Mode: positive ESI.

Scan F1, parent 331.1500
81.0715; 26
85.0299; 26
97.0300; 22
127.0405; 9
140.0609; 4
145.0509; 13 C6H9O4+
152.0708; 100 C8H10NO2+
153.0755; 6
166.0871; 7 C9H12NO2+
194.0842; 35 C13H10N2+•
199.0456; 4
260.0949; 5
268.9006; 5
308.9041; 8
314.0959; 6
314.1233; 32 C14H20NO7+
Assignment: Ion formula C14H23N2O7+; adduct and structure open. Another ion of the same compound would help confirm this. (p = 0.97). Observed at 1.1 min.

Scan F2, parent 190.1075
87.0446; 100 C4H7O2+
88.0488; 6
105.9633; 5
116.9664; 10
130.0864; 44 C6H12NO2+
139.9839; 12
167.9769; 19
190.1073; 10 C8H16NO4+ precursor
Assignment: Ion formula C8H16NO4+; adduct and structure open. (p = 1.00). Observed at 1.0 min.

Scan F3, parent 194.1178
89.0611; 2
105.0704; 5 C8H9+
107.0496; 3 C7H7O+
109.9601; 2
122.0617; 2
123.0454; 2 C7H7O2+
135.0442; 46 C8H7O2+
136.0476; 5
137.0490; 3
139.0643; 2
140.0706; 4 C7H10NO2+
142.9799; 2
145.0303; 3
149.9636; 3
150.0551; 24 C8H8NO2+
166.0498; 6
170.9756; 2
172.9548; 3
177.0544; 4
178.0499; 37
188.9268; 2
194.1177; 100 C11H16NO2+ precursor
Assignment: Ion formula C11H16NO2+; adduct and structure open. (p = 0.98). Observed at 0.9 min.

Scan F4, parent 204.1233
85.0296; 10 C4H5O2+
86.0975; 17 C5H12N+
87.0446; 98 C4H7O2+
88.0770; 9 C4H10NO+
97.0297; 7 C5H5O2+
101.0601; 100 C5H9O2+
102.0645; 6
105.0711; 5 C8H9+
105.9120; 4
112.0768; 8 C6H10NO+
112.1133; 7 C7H14N+
116.0537; 5
121.0658; 15 C8H9O+
127.0399; 6 C6H7O3+
129.1396; 4
130.0863; 69 C6H12NO2+
131.0905; 6
132.1036; 28
132.9599; 7
139.9836; 10
144.0821; 6
144.1040; 26
146.0618; 46
146.9628; 7
147.0351; 6
147.0458; 28
147.0653; 6
148.0408; 7
158.0830; 18
159.0005; 5
160.0986; 6
163.9415; 8
164.0358; 8
181.9527; 15
188.0711; 47
204.1255; 25 C9H18NO4+ precursor
Assignment: Ion formula C9H18NO4+; adduct and structure open. (p = 0.95). Observed at 0.8 min.

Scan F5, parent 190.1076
87.0447; 100 C4H7O2+
105.9636; 6
116.9665; 9
130.0865; 53 C6H12NO2+
131.0899; 4
139.9823; 15
167.9771; 24
190.1074; 10 C8H16NO4+ precursor
Assignment: Ion formula C8H16NO4+; adduct and structure open. (p = 1.00). Observed at 1.1 min.

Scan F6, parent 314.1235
79.0557; 9
81.0705; 39 C6H9+
85.0290; 33 C4H5O2+
97.0289; 18 C5H5O2+
109.0300; 7
127.0393; 13 C6H7O3+
145.0515; 7
152.0707; 100 C8H10NO2+
153.0758; 8
166.0883; 8
194.0814; 36 C10H12NO3+
195.0870; 6
218.0811; 12 C12H12NO3+
260.0967; 7
Assignment: C14H20NO7+; most likely C14H19NO7 as [M+H]+. No structure assigned. (p = 0.91). Observed at 1.0 min.
Ranked candidates for C14H19NO7 [M+H]+: O=C1C2CC=CCC2C(=O)N1C1OC(CO)C(O)C(O)C1O (in silico): 0.20; other: 0.80

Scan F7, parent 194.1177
105.0715; 3
107.0495; 5 C7H7O+
109.9602; 3
122.0617; 2
135.0441; 54 C8H7O2+
136.0475; 5
140.0705; 4 C7H10NO2+
145.0287; 3
150.0549; 23 C8H8NO2+
166.0500; 5
172.9549; 3
177.0549; 4
178.0497; 33
194.1176; 100 C11H16NO2+ precursor
Assignment: Ion formula C11H16NO2+; adduct and structure open. (p = 0.98). Observed at 1.0 min.

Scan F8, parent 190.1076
87.0446; 100 C4H7O2+
88.0489; 5
88.0764; 4 C4H10NO+
105.9646; 6
116.9665; 9
130.0864; 61 C6H12NO2+
131.0902; 5
139.9822; 17
167.9771; 23
190.1077; 11 C8H16NO4+ precursor
Assignment: Ion formula C8H16NO4+; adduct and structure open. (p = 1.00). Observed at 0.9 min.

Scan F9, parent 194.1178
89.0613; 3
105.0703; 3 C8H9+
107.0508; 4
109.9605; 3
122.0618; 2
123.0459; 2
135.0442; 51 C8H7O2+
136.0477; 6
137.0490; 3
139.0643; 2
140.0708; 5 C7H10NO2+
150.0550; 25 C8H8NO2+
166.0500; 6
170.9759; 3
172.9545; 3
177.0548; 5
178.0498; 39
194.1177; 100 C11H16NO2+ precursor
Assignment: Ion formula C11H16NO2+; adduct and structure open. (p = 0.98). Observed at 1.1 min.

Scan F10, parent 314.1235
81.0705; 44 C6H9+
85.0290; 47 C4H5O2+
97.0289; 17 C5H5O2+
109.0294; 6 C6H5O2+
127.0394; 16 C6H7O3+
145.0511; 5
152.0707; 100 C8H10NO2+
153.0757; 9
166.0887; 10
194.0815; 44 C10H12NO3+
195.0868; 5
218.0844; 13
Assignment: C14H20NO7+; most likely C14H19NO7 as [M+H]+. No structure assigned. (p = 0.91). Observed at 0.8 min.
Ranked candidates for C14H19NO7 [M+H]+: O=C1C2CC=CCC2C(=O)N1C1OC(CO)C(O)C(O)C1O (in silico): 0.20; other: 0.80

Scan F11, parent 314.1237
79.0549; 6 C6H7+
81.0706; 40 C6H9+
85.0290; 40 C4H5O2+
97.0300; 21
109.0300; 6
127.0392; 13 C6H7O3+
145.0497; 7 C6H9O4+
152.0707; 100 C8H10NO2+
153.0741; 12
166.0887; 11
194.0813; 35 C10H12NO3+
195.0876; 5
218.0811; 12 C12H12NO3+
260.0914; 8 C14H14NO4+
Assignment: C14H20NO7+; most likely C14H19NO7 as [M+H]+. No structure assigned. (p = 0.91). Observed at 1.0 min.
Ranked candidates for C14H19NO7 [M+H]+: O=C1C2CC=CCC2C(=O)N1C1OC(CO)C(O)C(O)C1O (in silico): 0.20; other: 0.80

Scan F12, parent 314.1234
79.0554; 8 C6H7+
81.0705; 46 C6H9+
85.0290; 44 C4H5O2+
97.0289; 24 C5H5O2+
109.0302; 10
127.0391; 16 C6H7O3+
145.0515; 9
152.0707; 100 C8H10NO2+
153.0765; 11
166.0886; 11
194.0814; 46 C10H12NO3+
218.0846; 10
Assignment: C14H20NO7+; most likely C14H19NO7 as [M+H]+. No structure assigned. (p = 0.91). Observed at 0.9 min.
Ranked candidates for C14H19NO7 [M+H]+: O=C1C2CC=CCC2C(=O)N1C1OC(CO)C(O)C(O)C1O (in silico): 0.20; other: 0.80

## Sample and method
Organism: Zea mays
MS platform: Q-Exactive
Method: Q-Exactive LC-MS/MS
Health: healthy
Data set: 3D-Maize I
Tags: Maize, Metabolomics, LC-MS/MS
